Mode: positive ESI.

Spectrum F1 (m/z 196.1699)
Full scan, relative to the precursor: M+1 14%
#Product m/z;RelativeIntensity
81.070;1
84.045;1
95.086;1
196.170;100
The ion is C12H22NO+. (p = 1.00). Retention 1.2 min. Collision energy 30.
Fragment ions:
  81.070: C6H9+ loss of C6H13NO
  84.045: C4H6NO+ loss of C8H16
  95.086: C7H11+ loss of C5H11NO
  196.170: C12H22NO+ precursor

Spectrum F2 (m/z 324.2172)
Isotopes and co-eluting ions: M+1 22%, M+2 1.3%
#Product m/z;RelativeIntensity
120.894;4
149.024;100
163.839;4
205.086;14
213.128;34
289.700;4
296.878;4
C18H30NO4+; most likely C18H26O4 as [M+NH4]+. No structure assigned. (p = 0.97). Retention 1.3 min. Collision energy 30.
Fragment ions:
  149.024: C8H5O3+ loss of C10H25NO
  213.128: C15H17O+ loss of C3H13NO3

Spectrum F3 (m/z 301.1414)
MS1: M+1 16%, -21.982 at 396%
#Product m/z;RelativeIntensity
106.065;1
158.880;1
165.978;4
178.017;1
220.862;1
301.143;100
Unassigned. Retention 1.3 min. Collision energy 30.

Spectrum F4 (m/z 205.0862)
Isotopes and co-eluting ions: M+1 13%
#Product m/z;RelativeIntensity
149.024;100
The ion is C12H13O3+. Possibly formed in the source. (p = 0.96). Retention 1.2 min. Collision energy 30.
Fragment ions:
  149.024: C8H5O3+ loss of C4H8

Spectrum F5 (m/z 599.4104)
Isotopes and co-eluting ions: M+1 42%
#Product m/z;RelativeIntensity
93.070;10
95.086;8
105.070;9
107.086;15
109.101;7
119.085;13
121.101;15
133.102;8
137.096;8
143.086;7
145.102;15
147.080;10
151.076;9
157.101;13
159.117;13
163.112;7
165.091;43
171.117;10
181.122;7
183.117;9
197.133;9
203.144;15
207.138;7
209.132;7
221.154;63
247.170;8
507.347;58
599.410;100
The ion is C40H55O4+. Likely class: Prenol lipids. (p = 0.99). Retention 1.3 min. Collision energy 30.
Fragment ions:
  93.070: C7H9+
  95.086: C7H11+
  105.070: C8H9+
  107.086: C8H11+
  109.101: C8H13+
  119.085: C9H11+
  121.101: C9H13+
  133.102: C10H13+
  137.096: C9H13O+
  143.086: C11H11+
  145.102: C11H13+
  147.080: C10H11O+
  151.076: C9H11O2+
  157.101: C12H13+
  159.117: C12H15+
  163.112: C11H15O+
  165.091: C10H13O2+
  171.117: C13H15+
  181.122: C11H17O2+
  183.117: C14H15+
  197.133: C15H17+
  203.144: C14H19O+
  207.138: C13H19O2+
  209.132: C16H17+
  221.154: C14H21O2+
  247.170: C16H23O2+
  507.347: C33H47O4+ loss of C7H8
  599.410: C40H55O4+ precursor

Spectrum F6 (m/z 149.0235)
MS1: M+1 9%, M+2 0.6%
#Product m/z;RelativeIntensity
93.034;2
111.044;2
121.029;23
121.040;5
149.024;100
The ion is C8H5O3+. (p = 1.00). Retention 1.2 min. Collision energy 30.
Fragment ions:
  93.034: C6H5O+ loss of C2O2
  121.029: C7H5O2+ loss of CO
  149.024: C8H5O3+ precursor

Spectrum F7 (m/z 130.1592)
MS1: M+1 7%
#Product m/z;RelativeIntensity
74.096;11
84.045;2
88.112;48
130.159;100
The ion is C8H20N+. Likely class: Organonitrogen compounds. (p = 1.00). Retention 1.2 min. Collision energy 30.
Fragment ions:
  74.096: C4H12N+ loss of C4H8
  88.112: C5H14N+ loss of C3H6
  130.159: C8H20N+ precursor

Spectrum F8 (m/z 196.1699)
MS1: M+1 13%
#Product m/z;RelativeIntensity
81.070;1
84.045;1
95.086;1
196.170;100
The ion is C12H22NO+. (p = 1.00). Retention 1.3 min. Collision energy 30.
Fragment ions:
  81.070: C6H9+ loss of C6H13NO
  84.045: C4H6NO+ loss of C8H16
  95.086: C7H11+ loss of C5H11NO
  196.170: C12H22NO+ precursor

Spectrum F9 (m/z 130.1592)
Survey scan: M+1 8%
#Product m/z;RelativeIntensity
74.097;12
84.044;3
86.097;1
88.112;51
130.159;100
The ion is C8H20N+. Likely class: Organonitrogen compounds. (p = 1.00). Retention 1.3 min. Collision energy 30.
Fragment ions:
  74.097: C4H12N+ loss of C4H8
  88.112: C5H14N+ loss of C3H6
  130.159: C8H20N+ precursor

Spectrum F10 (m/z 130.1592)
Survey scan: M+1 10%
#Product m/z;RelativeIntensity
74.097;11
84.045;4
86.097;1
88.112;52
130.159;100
The ion is C8H20N+. Likely class: Organonitrogen compounds. (p = 1.00). Retention 1.3 min. Collision energy 30.
Fragment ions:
  74.097: C4H12N+ loss of C4H8
  88.112: C5H14N+ loss of C3H6
  130.159: C8H20N+ precursor

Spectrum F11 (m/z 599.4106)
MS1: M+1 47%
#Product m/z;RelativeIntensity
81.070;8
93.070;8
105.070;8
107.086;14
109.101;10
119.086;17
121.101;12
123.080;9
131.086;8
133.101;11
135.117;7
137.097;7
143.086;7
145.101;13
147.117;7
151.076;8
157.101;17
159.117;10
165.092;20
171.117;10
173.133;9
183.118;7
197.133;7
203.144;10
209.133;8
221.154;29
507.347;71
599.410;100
The ion is C40H55O4+. (p = 0.99). Retention 1.2 min. Collision energy 30.
Fragment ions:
  81.070: C6H9+
  93.070: C7H9+
  105.070: C8H9+
  107.086: C8H11+
  109.101: C8H13+
  119.086: C9H11+
  121.101: C9H13+
  123.080: C8H11O+
  131.086: C10H11+
  133.101: C10H13+
  135.117: C10H15+
  137.097: C9H13O+
  143.086: C11H11+
  145.101: C11H13+
  147.117: C11H15+
  151.076: C9H11O2+
  157.101: C12H13+
  159.117: C12H15+
  165.092: C10H13O2+
  171.117: C13H15+
  173.133: C13H17+
  183.118: C14H15+
  197.133: C15H17+
  203.144: C14H19O+
  209.133: C16H17+
  221.154: C14H21O2+
  507.347: C33H47O4+ loss of C7H8
  599.410: C40H55O4+ precursor

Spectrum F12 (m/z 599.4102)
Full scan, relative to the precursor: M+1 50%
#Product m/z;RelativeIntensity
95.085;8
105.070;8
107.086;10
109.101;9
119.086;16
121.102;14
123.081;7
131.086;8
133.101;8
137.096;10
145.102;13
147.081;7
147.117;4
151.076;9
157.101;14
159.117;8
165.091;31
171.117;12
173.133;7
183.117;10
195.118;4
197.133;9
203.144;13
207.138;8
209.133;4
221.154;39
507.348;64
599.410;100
The ion is C40H55O4+. Likely class: Prenol lipids. (p = 0.99). Retention 1.2 min. Collision energy 30.
Fragment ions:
  95.085: C7H11+
  105.070: C8H9+
  107.086: C8H11+
  109.101: C8H13+
  119.086: C9H11+
  121.102: C9H13+
  123.081: C8H11O+
  131.086: C10H11+
  133.101: C10H13+
  137.096: C9H13O+
  145.102: C11H13+
  147.081: C10H11O+
  147.117: C11H15+
  151.076: C9H11O2+
  157.101: C12H13+
  159.117: C12H15+
  165.091: C10H13O2+
  171.117: C13H15+
  173.133: C13H17+
  183.117: C14H15+
  195.118: C15H15+
  197.133: C15H17+
  203.144: C14H19O+
  207.138: C13H19O2+
  209.133: C16H17+
  221.154: C14H21O2+
  507.348: C33H47O4+ loss of C7H8
  599.410: C40H55O4+ precursor

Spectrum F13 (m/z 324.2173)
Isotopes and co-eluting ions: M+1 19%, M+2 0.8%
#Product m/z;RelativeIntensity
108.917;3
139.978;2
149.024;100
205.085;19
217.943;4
The ion is C18H30NO4+. Likely class: Benzene and substituted derivatives. (p = 0.99). Retention 1.3 min. Collision energy 30.
Structure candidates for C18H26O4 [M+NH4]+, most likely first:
  Dipentyl phthalate, CCCCCOC(=O)c1ccccc1C(=O)OCCCCC 0.10
  something else 0.90
Fragment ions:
  149.024: C8H5O3+ loss of C10H25NO

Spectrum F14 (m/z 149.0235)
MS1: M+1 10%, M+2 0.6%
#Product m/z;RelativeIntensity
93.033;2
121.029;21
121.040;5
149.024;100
The ion is C8H5O3+. (p = 1.00). Retention 1.2 min. Collision energy 30.
Fragment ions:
  93.033: C6H5O+ loss of C2O2
  121.029: C7H5O2+ loss of CO
  149.024: C8H5O3+ precursor

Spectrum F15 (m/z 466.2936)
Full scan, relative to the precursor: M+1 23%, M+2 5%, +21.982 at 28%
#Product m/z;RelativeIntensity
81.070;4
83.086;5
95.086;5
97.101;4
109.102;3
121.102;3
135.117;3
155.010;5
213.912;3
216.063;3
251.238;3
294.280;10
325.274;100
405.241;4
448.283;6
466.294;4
Level 3: LPE 17:1 | C22H44NO7P | [M+H]+. Double-bond position and branching are not determined. Retention 1.3 min. Collision energy 30.
Fragment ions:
  81.070: C6H9+
  83.086: C6H11+
  95.086: C7H11+
  97.101: C7H13+
  155.010: C3H8O5P+
  294.280: C19H36NO+ loss of C3H9O6P
  325.274: C20H37O3+ loss of C2H8NO4P
  448.283: C22H43NO6P+ loss of H2O
  466.294: C22H45NO7P+ precursor

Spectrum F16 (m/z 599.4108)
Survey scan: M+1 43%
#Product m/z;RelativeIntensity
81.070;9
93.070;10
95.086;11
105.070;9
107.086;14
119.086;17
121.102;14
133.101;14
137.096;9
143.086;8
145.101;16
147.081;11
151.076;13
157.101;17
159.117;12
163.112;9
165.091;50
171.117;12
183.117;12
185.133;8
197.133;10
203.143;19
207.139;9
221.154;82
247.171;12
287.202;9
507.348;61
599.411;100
The ion is C40H55O4+. Likely class: Prenol lipids. (p = 0.99). Retention 1.3 min. Collision energy 30.
Fragment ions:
  81.070: C6H9+
  93.070: C7H9+
  95.086: C7H11+
  105.070: C8H9+
  107.086: C8H11+
  119.086: C9H11+
  121.102: C9H13+
  133.101: C10H13+
  137.096: C9H13O+
  143.086: C11H11+
  145.101: C11H13+
  147.081: C10H11O+
  151.076: C9H11O2+
  157.101: C12H13+
  159.117: C12H15+
  163.112: C11H15O+
  165.091: C10H13O2+
  171.117: C13H15+
  183.117: C14H15+
  185.133: C14H17+
  197.133: C15H17+
  203.143: C14H19O+
  207.139: C13H19O2+
  221.154: C14H21O2+
  287.202: C19H27O2+
  507.348: C33H47O4+ loss of C7H8
  599.411: C40H55O4+ precursor

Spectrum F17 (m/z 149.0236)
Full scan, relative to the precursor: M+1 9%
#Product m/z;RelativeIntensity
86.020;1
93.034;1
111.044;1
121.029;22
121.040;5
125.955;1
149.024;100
The ion is C8H5O3+. (p = 1.00). Retention 1.3 min. Collision energy 30.
Fragment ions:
  93.034: C6H5O+ loss of C2O2
  121.029: C7H5O2+ loss of CO
  149.024: C8H5O3+ precursor

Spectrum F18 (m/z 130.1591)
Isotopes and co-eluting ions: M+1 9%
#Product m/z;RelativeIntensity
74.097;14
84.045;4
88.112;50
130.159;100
The ion is C8H20N+. (p = 1.00). Retention 1.2 min. Collision energy 30.
Fragment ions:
  74.097: C4H12N+ loss of C4H8
  88.112: C5H14N+ loss of C3H6
  130.159: C8H20N+ precursor

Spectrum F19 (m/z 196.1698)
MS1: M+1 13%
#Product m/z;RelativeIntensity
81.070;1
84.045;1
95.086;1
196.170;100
The ion is C12H22NO+. (p = 1.00). Retention 1.2 min. Collision energy 30.
Fragment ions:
  81.070: C6H9+ loss of C6H13NO
  84.045: C4H6NO+ loss of C8H16
  95.086: C7H11+ loss of C5H11NO
  196.170: C12H22NO+ precursor

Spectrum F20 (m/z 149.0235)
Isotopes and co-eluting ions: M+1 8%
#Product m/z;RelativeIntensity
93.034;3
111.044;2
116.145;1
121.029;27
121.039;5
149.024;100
The ion is C8H5O3+. (p = 1.00). Retention 1.3 min. Collision energy 30.
Fragment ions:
  93.034: C6H5O+ loss of C2O2
  121.029: C7H5O2+ loss of CO
  149.024: C8H5O3+ precursor

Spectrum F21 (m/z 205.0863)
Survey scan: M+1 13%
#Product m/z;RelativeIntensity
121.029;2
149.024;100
The ion is C12H13O3+. Possibly formed in the source. (p = 1.00). Retention 1.3 min. Collision energy 30.
Fragment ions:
  149.024: C8H5O3+ loss of C4H8

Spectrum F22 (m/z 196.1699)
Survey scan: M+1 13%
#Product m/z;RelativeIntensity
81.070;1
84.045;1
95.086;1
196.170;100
The ion is C12H22NO+. (p = 1.00). Retention 1.3 min. Collision energy 30.
Fragment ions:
  81.070: C6H9+ loss of C6H13NO
  84.045: C4H6NO+ loss of C8H16
  95.086: C7H11+ loss of C5H11NO
  196.170: C12H22NO+ precursor

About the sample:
Organism: Arabidopsis thaliana
Instrument: Thermo Q Exactive HF hybrid Orbitrap
Method: lipidomics, CSH C18, positive mode
Material: plant tissue
Project: Arabidopsis Nit1 knockout metabolomics
